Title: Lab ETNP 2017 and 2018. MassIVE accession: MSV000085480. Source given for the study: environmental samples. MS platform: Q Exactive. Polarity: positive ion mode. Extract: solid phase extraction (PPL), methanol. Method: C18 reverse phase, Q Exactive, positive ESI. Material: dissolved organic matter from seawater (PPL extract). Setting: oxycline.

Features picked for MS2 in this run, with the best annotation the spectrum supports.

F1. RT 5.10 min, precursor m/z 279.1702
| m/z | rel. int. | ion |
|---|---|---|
| 97.065 | 5 | C6H9O+ (loss of C9H14N2O2) |
| 192.138 | 49 | C12H18NO+ (loss of C3H5NO2) |
| 216.138 | 5 | C14H18NO+ (loss of CH5NO2) |
| 219.057 | 12 |  |
| 220.133 | 100 | C13H18NO2+ (loss of C2H5NO) |
| 237.160 | 15 | C13H21N2O2+ (loss of C2H2O) |
| 243.138 | 6 |  |
| 261.150 | 11 |  |
| 262.144 | 45 | C15H20NO3+ (loss of NH3) |
| 279.168 | 34 | C15H23N2O3+ (precursor) |
Call: The ion is C15H23N2O3+.

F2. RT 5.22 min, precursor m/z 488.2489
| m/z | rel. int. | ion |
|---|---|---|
| 95.049 | 9 | C6H7O+ |
| 96.081 | 100 | C6H10N+ |
| 97.065 | 11 | C6H9O+ |
| 114.091 | 10 | C6H12NO+ |
| 187.060 | 33 | C8H11O5+ |
| 258.096 | 10 | C11H16NO6+ |
| 311.149 | 14 | C16H23O6+ (loss of C7H15NO4) |
| 382.186 | 9 | C19H28NO7+ (loss of C4H10O3) |
| 470.239 | 77 | C23H36NO9+ (loss of H2O) |
| 488.249 | 45 | C23H38NO10+ (precursor) |
Call: The ion is C23H38NO10+.

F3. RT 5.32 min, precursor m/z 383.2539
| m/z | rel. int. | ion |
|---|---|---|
| 98.096 | 5 | C6H12N+ |
| 168.139 | 6 | C10H18NO+ |
| 230.191 | 5 | C16H24N+ (loss of C4H11NO5) |
| 247.217 | 4 | C16H27N2+ (loss of C4H8O5) |
| 248.200 | 6 | C16H26NO+ (loss of C4H9NO4) |
| 265.228 | 67 | C16H29N2O+ (loss of C4H6O4) |
| 283.238 | 32 | C16H31N2O2+ (loss of C4H4O3) |
| 365.244 | 14 | C20H33N2O4+ (loss of H2O) |
| 366.159 | 2 |  |
| 383.254 | 100 | C20H35N2O5+ (precursor) |
Call: Likely formula C20H34N2O5 ([M+H]+, ion C20H35N2O5+).

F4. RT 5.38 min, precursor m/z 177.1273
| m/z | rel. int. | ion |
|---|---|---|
| 91.054 | 5 | C7H7+ (loss of C5H10O) |
| 107.086 | 6 | C8H11+ (loss of C4H6O) |
| 119.085 | 5 | C9H11+ (loss of C3H6O) |
| 121.065 | 5 | C8H9O+ (loss of C4H8) |
| 131.086 | 12 | C10H11+ (loss of C2H6O) |
| 135.081 | 6 | C9H11O+ (loss of C3H6) |
| 149.096 | 7 | C10H13O+ (loss of C2H4) |
| 159.081 | 14 |  |
| 159.117 | 18 | C12H15+ (loss of H2O) |
| 177.127 | 100 | C12H17O+ (precursor) |
Call: The ion is C12H17O+.

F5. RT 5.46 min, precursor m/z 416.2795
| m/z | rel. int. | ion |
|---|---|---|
| 138.128 | 5 | C9H16N+ |
| 162.128 | 4 | C11H16N+ |
| 177.151 | 5 | C12H19N+• |
| 178.159 | 3 | C12H20N+ |
| 188.143 | 4 | C13H18N+ |
| 190.159 | 21 | C13H20N+ |
| 274.217 | 22 | C18H28NO+ (loss of C7H10O3) |
| 380.259 | 5 | C25H34NO2+ (loss of 2 H2O) |
| 398.269 | 38 | C25H36NO3+ (loss of H2O) |
| 416.281 | 100 | C25H38NO4+ (precursor) |
Call: Likely formula C25H37NO4 ([M+H]+, ion C25H38NO4+).
Chance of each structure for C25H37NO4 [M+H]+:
  Phomacin C, CC1=CC2C=C(C)C(C)C3C(CC(C)C)NC(=O)C23C(=O)C=CC(O)CC(CO)C1 (0.09)
  Cytochrysin B, CC1=CC2C=C(C)C(C)C3C(CC(C)C)NC(=O)C23OC(=O)C=CC(O)CC(C)C1 (0.04)
  other (0.87)

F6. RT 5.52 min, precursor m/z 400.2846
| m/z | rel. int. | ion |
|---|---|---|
| 108.081 | 3 | C7H10N+ |
| 122.096 | 3 | C8H12N+ |
| 147.081 | 7 | C10H11O+ |
| 204.175 | 4 | C14H22N+ (loss of C11H16O3) |
| 260.201 | 7 | C17H26NO+ (loss of C8H12O2) |
| 356.295 | 4 | C24H38NO+ (loss of CO2) |
| 359.147 | 15 |  |
| 364.263 | 8 | C25H34NO+ (loss of 2 H2O) |
| 382.275 | 17 | C25H36NO2+ (loss of H2O) |
| 400.285 | 100 | C25H38NO3+ (precursor) |
Call: The ion is C25H38NO3+.

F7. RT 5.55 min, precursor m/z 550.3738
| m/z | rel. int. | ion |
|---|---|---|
| 122.097 | 8 | C8H12N+ |
| 140.107 | 89 | C8H14NO+ |
| 532.363 | 10 | C31H50NO6+ (loss of H2O) |
| 550.375 | 100 | C31H52NO7+ (precursor) |
Call: Best ion formula, uncertain: C31H52NO7+.

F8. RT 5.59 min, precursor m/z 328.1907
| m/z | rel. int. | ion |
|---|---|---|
| 160.112 | 5 | C11H14N+ (loss of C9H12O3) |
| 198.128 | 21 | C14H16N+ (loss of C6H10O3) |
| 212.143 | 13 | C15H18N+ (loss of C5H8O3) |
| 225.151 | 7 | C16H19N+• |
| 226.159 | 9 | C16H20N+ (loss of C4H6O3) |
| 227.167 | 8 | C16H21N+• |
| 240.175 | 21 | C17H22N+ (loss of C3H4O3) |
| 266.190 | 4 | C19H24N+ (loss of CH2O3) |
| 282.185 | 4 | C19H24NO+ (loss of CH2O2) |
| 328.190 | 100 | C20H26NO3+ (precursor) |
Call: The ion is C20H26NO3+.

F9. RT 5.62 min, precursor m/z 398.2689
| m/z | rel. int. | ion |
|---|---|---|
| 84.081 | 1 | C5H10N+ |
| 202.159 | 1 | C14H20N+ (loss of C11H16O3) |
| 246.185 | 7 | C16H24NO+ (loss of C9H12O2) |
| 276.160 | 1 | C16H22NO3+ (loss of C9H14) |
| 290.175 | 14 | C17H24NO3+ (loss of C8H12) |
| 336.270 | 1 | C24H34N+ (loss of CH2O3) |
| 352.264 | 5 | C24H34NO+ (loss of CH2O2) |
| 357.132 | 2 |  |
| 380.259 | 19 | C25H34NO2+ (loss of H2O) |
| 398.270 | 100 | C25H36NO3+ (precursor) |
Call: The ion is C25H36NO3+.

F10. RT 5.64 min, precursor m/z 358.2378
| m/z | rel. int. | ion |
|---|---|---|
| 134.096 | 1 | C9H12N+ |
| 160.113 | 2 | C11H14N+ (loss of C11H18O3) |
| 186.128 | 11 | C13H16N+ (loss of C9H16O3) |
| 214.099 | 25 | C14H14O2+• |
| 215.168 | 1 |  |
| 226.159 | 1 | C16H20N+ (loss of C6H12O3) |
| 317.135 | 4 |  |
| 326.115 | 3 |  |
| 340.228 | 2 | C22H30NO2+ (loss of H2O) |
| 358.239 | 100 | C22H32NO3+ (precursor) |
Call: Likely formula C22H31NO3 ([M+H]+, ion C22H32NO3+).
Chance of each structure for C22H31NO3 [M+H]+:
  Songorine, C=C1C2CC3(C1O)C1CC4C5(C)CCC(O)C4(C1N(CC)C5)C3CC2=O (0.07)
  C=C1C2CC3(C1O)C1CC4C5(C)CCC6OC5N(CC)C1C64C3CC2O (0.04)
  other (0.89)

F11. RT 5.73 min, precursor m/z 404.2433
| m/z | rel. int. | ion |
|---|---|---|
| 95.085 | 3 |  |
| 105.070 | 2 |  |
| 135.080 | 13 | C9H11O+ |
| 138.091 | 3 |  |
| 231.102 | 2 |  |
| 344.222 | 100 | C21H30NO3+ (loss of C2H4O2) |
| 404.241 | 97 | C23H34NO5+ (precursor) |
Call: Likely formula C23H33NO5 ([M+H]+, ion C23H34NO5+).

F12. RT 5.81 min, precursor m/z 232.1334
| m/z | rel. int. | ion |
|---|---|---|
| 84.045 | 12 | C4H6NO+ (loss of C10H12O) |
| 107.049 | 5 | C7H7O+ (loss of C7H11NO) |
| 110.060 | 1 |  |
| 124.076 | 2 |  |
| 133.065 | 3 | C9H9O+ (loss of C5H9NO) |
| 138.091 | 47 | C8H12NO+ (loss of C6H6O) |
| 204.138 | 2 | C13H18NO+ (loss of CO) |
| 232.133 | 100 | C14H18NO2+ (precursor) |
Call: Likely formula C14H17NO2 ([M+H]+, ion C14H18NO2+).

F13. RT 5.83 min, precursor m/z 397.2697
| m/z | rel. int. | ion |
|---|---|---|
| 98.096 | 5 | C6H12N+ |
| 123.081 | 2 | C8H11O+ |
| 182.153 | 3 | C11H20NO+ |
| 244.206 | 3 | C17H26N+ (loss of C4H11NO5) |
| 262.217 | 3 | C17H28NO+ (loss of C4H9NO4) |
| 279.213 | 4 |  |
| 279.243 | 55 | C17H31N2O+ (loss of C4H6O4) |
| 297.254 | 24 | C17H33N2O2+ (loss of C4H4O3) |
| 379.259 | 15 | C21H35N2O4+ (loss of H2O) |
| 397.270 | 100 | C21H37N2O5+ (precursor) |
Call: Best ion formula, uncertain: C21H37N2O5+.

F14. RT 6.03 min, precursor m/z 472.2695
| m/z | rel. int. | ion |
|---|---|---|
| 82.065 | 9 | C5H8N+ |
| 98.060 | 10 | C5H8NO+ |
| 124.076 | 6 | C7H10NO+ |
| 145.101 | 8 | C11H13+ |
| 146.097 | 12 | C10H12N+ |
| 164.107 | 9 | C10H14NO+ |
| 182.118 | 71 | C10H16NO2+ |
| 436.249 | 47 | C27H34NO4+ (loss of 2 H2O) |
| 454.260 | 34 | C27H36NO5+ (loss of H2O) |
| 472.267 | 100 | C27H38NO6+ (precursor) |
Call: The ion is C27H38NO6+.

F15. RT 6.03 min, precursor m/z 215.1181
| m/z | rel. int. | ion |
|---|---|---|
| 97.076 | 2 |  |
| 109.076 | 23 | C6H9N2+ (loss of C7H6O) |
| 137.071 | 100 | C7H9N2O+ (loss of C6H6) |
| 197.107 | 2 |  |
| 215.118 | 98 | C13H15N2O+ (precursor) |
Call: Likely formula C13H14N2O ([M+H]+, ion C13H15N2O+).
Chance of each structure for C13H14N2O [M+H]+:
  Butrepyrazinone, Cc1nc(Cc2ccccc2)c(=O)[nH]c1C (0.36)
  6-benzyl-3,5-dimethyl-1H-pyrazin-2-one, Cc1nc(C)c(=O)[nH]c1Cc1ccccc1 (0.04)
  other (0.60)

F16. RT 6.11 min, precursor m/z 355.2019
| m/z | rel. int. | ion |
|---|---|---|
| 266.118 | 3 |  |
| 278.154 | 14 | C19H20NO+ (loss of C2H7NO2) |
| 282.186 | 10 | C19H24NO+ (loss of C2H3NO2) |
| 296.164 | 4 | C19H22NO2+ (loss of C2H5NO) |
| 309.197 | 4 |  |
| 320.164 | 3 |  |
| 338.175 | 100 | C21H24NO3+ (loss of NH3) |
| 355.202 | 26 | C21H27N2O3+ (precursor) |
Call: The ion is C21H27N2O3+.

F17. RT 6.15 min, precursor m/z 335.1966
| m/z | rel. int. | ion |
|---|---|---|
| 134.060 | 14 | C8H8NO+ |
| 148.076 | 19 | C9H10NO+ (loss of C9H17NO3) |
| 160.076 | 100 | C10H10NO+ (loss of C8H17NO3) |
| 176.071 | 8 | C10H10NO2+ (loss of C8H17NO2) |
| 178.050 | 13 | C9H8NO3+ (loss of C9H19NO) |
| 191.118 | 34 | C11H15N2O+ (loss of C7H12O3) |
| 206.081 | 30 | C11H12NO3+ (loss of C7H15NO) |
| 219.113 | 80 | C12H15N2O2+ (loss of C6H12O2) |
| 237.124 | 42 | C12H17N2O3+ (loss of C6H10O) |
| 317.139 | 10 |  |
Call: Likely formula C18H26N2O4 ([M+H]+, ion C18H27N2O4+).

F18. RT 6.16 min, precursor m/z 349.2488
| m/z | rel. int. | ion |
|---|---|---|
| 84.044 | 9 | C4H6NO+ |
| 98.096 | 12 | C6H12N+ |
| 176.107 | 4 | C11H14NO+ (loss of C9H19NO2) |
| 206.190 | 5 | C14H24N+ (loss of C6H9NO3) |
| 229.122 | 2 |  |
| 285.149 | 2 |  |
| 289.228 | 89 | C18H29N2O+ (loss of C2H4O2) |
| 331.155 | 4 |  |
| 349.249 | 100 | C20H33N2O3+ (precursor) |
Call: Best ion formula, uncertain: C20H33N2O3+.

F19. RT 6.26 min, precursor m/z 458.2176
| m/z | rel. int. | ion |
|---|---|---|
| 178.050 | 8 | C9H8NO3+ |
| 206.045 | 7 | C10H8NO4+ |
| 222.040 | 33 | C10H8NO5+ |
| 278.067 | 6 |  |
| 303.074 | 9 | C15H13NO6+• |
| 396.218 | 12 | C24H30NO4+ (loss of CH2O3) |
| 414.226 | 8 | C24H32NO5+ (loss of CO2) |
| 440.208 | 83 | C25H30NO6+ (loss of H2O) |
| 440.274 | 7 |  |
| 458.218 | 100 | C25H32NO7+ (precursor) |
Call: Likely formula C25H31NO7 ([M+H]+, ion C25H32NO7+).
Chance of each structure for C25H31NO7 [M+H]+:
  Thallusin, CC1(C)CCCC2(C)C1CCC1(C)OC(C(=O)O)=C(c3ccc(C(=O)O)nc3C(=O)O)CC12 (0.34)
  other (0.66)

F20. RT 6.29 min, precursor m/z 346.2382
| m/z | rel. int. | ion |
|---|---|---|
| 86.060 | 14 | C4H8NO+ |
| 105.070 | 6 | C8H9+ |
| 119.086 | 3 | C9H11+ |
| 133.101 | 2 | C10H13+ |
| 145.102 | 1 | C11H13+ |
| 176.107 | 6 | C11H14NO+ (loss of C10H18O2) |
| 238.180 | 2 | C14H24NO2+ (loss of C7H8O) |
| 243.174 | 2 | C17H23O+ (loss of C4H9NO2) |
| 302.212 | 3 | C19H28NO2+ (loss of C2H4O) |
| 346.238 | 100 | C21H32NO3+ (precursor) |
Call: Best ion formula, uncertain: C21H32NO3+. Another ion of the same compound would help confirm this.

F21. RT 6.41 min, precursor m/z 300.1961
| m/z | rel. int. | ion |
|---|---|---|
| 158.097 | 4 | C11H12N+ (loss of C8H14O2) |
| 186.128 | 9 | C13H16N+ (loss of C6H10O2) |
| 198.128 | 11 | C14H16N+ (loss of C5H10O2) |
| 212.143 | 4 | C15H18N+ (loss of C4H8O2) |
| 238.159 | 8 | C17H20N+ (loss of C2H6O2) |
| 240.139 | 4 | C16H18NO+ (loss of C3H8O) |
| 240.175 | 15 | C17H22N+ (loss of C2H4O2) |
| 258.149 | 4 | C16H20NO2+ (loss of C3H6) |
| 282.185 | 47 | C19H24NO+ (loss of H2O) |
| 300.196 | 100 | C19H26NO2+ (precursor) |
Call: Likely formula C19H25NO2 ([M+H]+, ion C19H26NO2+).

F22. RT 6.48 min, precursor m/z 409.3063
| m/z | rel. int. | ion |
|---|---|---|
| 118.065 | 3 | C8H8N+ |
| 135.092 | 4 | C8H11N2+ |
| 136.076 | 4 | C8H10NO+ |
| 138.091 | 13 | C8H12NO+ |
| 153.102 | 11 | C8H13N2O+ |
| 154.086 | 2 | C8H12NO2+ |
| 171.113 | 8 | C8H15N2O2+ |
| 376.285 | 9 |  |
| 391.295 | 7 | C23H39N2O3+ (loss of H2O) |
| 409.306 | 100 | C23H41N2O4+ (precursor) |
Call: The ion is C23H41N2O4+.

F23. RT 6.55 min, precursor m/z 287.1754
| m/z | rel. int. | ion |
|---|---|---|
| 81.070 | 13 | C6H9+ |
| 95.086 | 10 | C7H11+ (loss of C10H12N2O2) |
| 99.081 | 3 |  |
| 123.080 | 3 |  |
| 147.092 | 87 | C9H11N2+ (loss of C8H12O2) |
| 287.175 | 100 | C17H23N2O2+ (precursor) |
Call: Likely formula C17H22N2O2 ([M+H]+, ion C17H23N2O2+).

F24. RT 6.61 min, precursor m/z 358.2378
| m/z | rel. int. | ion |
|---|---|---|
| 86.060 | 8 | C4H8NO+ |
| 100.076 | 11 | C5H10NO+ |
| 105.070 | 2 | C8H9+ |
| 121.101 | 2 | C9H13+ |
| 131.085 | 3 | C10H11+ |
| 173.132 | 3 | C13H17+ (loss of C9H15NO3) |
| 176.107 | 4 | C11H14NO+ (loss of C11H18O2) |
| 190.123 | 4 | C12H16NO+ (loss of C10H16O2) |
| 314.211 | 2 | C20H28NO2+ (loss of C2H4O) |
| 358.237 | 100 | C22H32NO3+ (precursor) |
Call: The ion is C22H32NO3+.

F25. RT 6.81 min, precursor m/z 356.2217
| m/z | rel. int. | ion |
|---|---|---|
| 184.112 | 53 | C13H14N+ (loss of C9H16O3) |
| 209.120 | 7 |  |
| 210.128 | 5 | C15H16N+ (loss of C7H14O3) |
| 211.135 | 11 | C15H17N+• |
| 212.143 | 10 | C15H18N+ (loss of C7H12O3) |
| 224.144 | 30 | C16H18N+ (loss of C6H12O3) |
| 226.159 | 100 | C16H20N+ (loss of C6H10O3) |
| 320.201 | 4 | C22H26NO+ (loss of 2 H2O) |
| 338.211 | 44 | C22H28NO2+ (loss of H2O) |
| 356.222 | 81 | C22H30NO3+ (precursor) |
Call: The ion is C22H30NO3+.

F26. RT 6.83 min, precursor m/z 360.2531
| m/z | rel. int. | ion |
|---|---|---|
| 95.086 | 2 | C7H11+ |
| 100.076 | 20 | C5H10NO+ |
| 105.070 | 8 | C8H9+ |
| 113.060 | 1 | C6H9O2+ |
| 119.085 | 4 | C9H11+ |
| 190.123 | 6 | C12H16NO+ (loss of C10H18O2) |
| 243.174 | 2 | C17H23O+ (loss of C5H11NO2) |
| 316.228 | 3 | C20H30NO2+ (loss of C2H4O) |
| 319.153 | 1 |  |
| 360.254 | 100 | C22H34NO3+ (precursor) |
Call: The ion is C22H34NO3+.

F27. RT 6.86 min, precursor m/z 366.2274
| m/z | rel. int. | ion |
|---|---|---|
| 152.107 | 6 | C9H14NO+ |
| 154.123 | 28 | C9H16NO+ |
| 163.075 | 16 | C10H11O2+ |
| 168.138 | 11 | C10H18NO+ (loss of C10H14O4) |
| 177.091 | 8 | C11H13O2+ (loss of C9H19NO3) |
| 181.086 | 12 | C10H13O3+ (loss of C10H19NO2) |
| 195.102 | 5 | C11H15O3+ (loss of C9H17NO2) |
| 330.207 | 5 | C20H28NO3+ (loss of 2 H2O) |
| 348.217 | 31 | C20H30NO4+ (loss of H2O) |
| 366.228 | 100 | C20H32NO5+ (precursor) |
Call: The ion is C20H32NO5+.

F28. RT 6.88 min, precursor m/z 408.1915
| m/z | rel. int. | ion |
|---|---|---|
| 262.159 | 55 | C19H20N+ (loss of C4H6N2O4) |
| 276.138 | 81 | C19H18NO+ (loss of C4H8N2O3) |
| 288.138 | 36 | C20H18NO+ (loss of C3H8N2O3) |
| 289.170 | 92 | C20H21N2+ (loss of C3H5NO4) |
| 311.154 | 41 | C22H19N2+ (loss of CH7NO4) |
| 328.181 | 88 | C22H22N3+ (loss of CH4O4) |
| 346.191 | 77 | C22H24N3O+ (loss of CH2O3) |
| 361.155 | 100 | C22H21N2O3+ (loss of CH5NO) |
| 373.155 | 37 | C23H21N2O3+ (loss of H2O + NH3) |
| 390.182 | 36 | C23H24N3O3+ (loss of H2O) |
Call: Likely formula C23H25N3O4 ([M+H]+, ion C23H26N3O4+).

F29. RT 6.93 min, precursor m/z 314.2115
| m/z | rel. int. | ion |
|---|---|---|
| 177.091 | 5 | C11H13O2+ (loss of C9H15N) |
| 186.127 | 6 | C13H16N+ (loss of C7H12O2) |
| 198.127 | 4 | C14H16N+ (loss of C6H12O2) |
| 212.143 | 10 | C15H18N+ (loss of C5H10O2) |
| 213.151 | 4 | C15H19N+• |
| 236.143 | 16 | C17H18N+ (loss of C3H10O2) |
| 254.154 | 34 | C17H20NO+ (loss of C3H8O) |
| 268.206 | 6 | C19H26N+ (loss of CH2O2) |
| 296.201 | 34 | C20H26NO+ (loss of H2O) |
| 314.211 | 100 | C20H28NO2+ (precursor) |
Call: The ion is C20H28NO2+.

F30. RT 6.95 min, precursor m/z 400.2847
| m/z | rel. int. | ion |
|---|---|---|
| 160.112 | 5 | C11H14N+ |
| 184.112 | 2 | C13H14N+ |
| 186.128 | 25 | C13H16N+ |
| 188.143 | 2 | C13H18N+ |
| 200.144 | 2 | C14H18N+ |
| 212.143 | 2 | C15H18N+ (loss of C10H20O3) |
| 215.167 | 2 |  |
| 226.159 | 12 | C16H20N+ (loss of C9H18O3) |
| 382.273 | 3 | C25H36NO2+ (loss of H2O) |
| 400.285 | 100 | C25H38NO3+ (precursor) |
Call: Best ion formula, uncertain: C25H38NO3+.
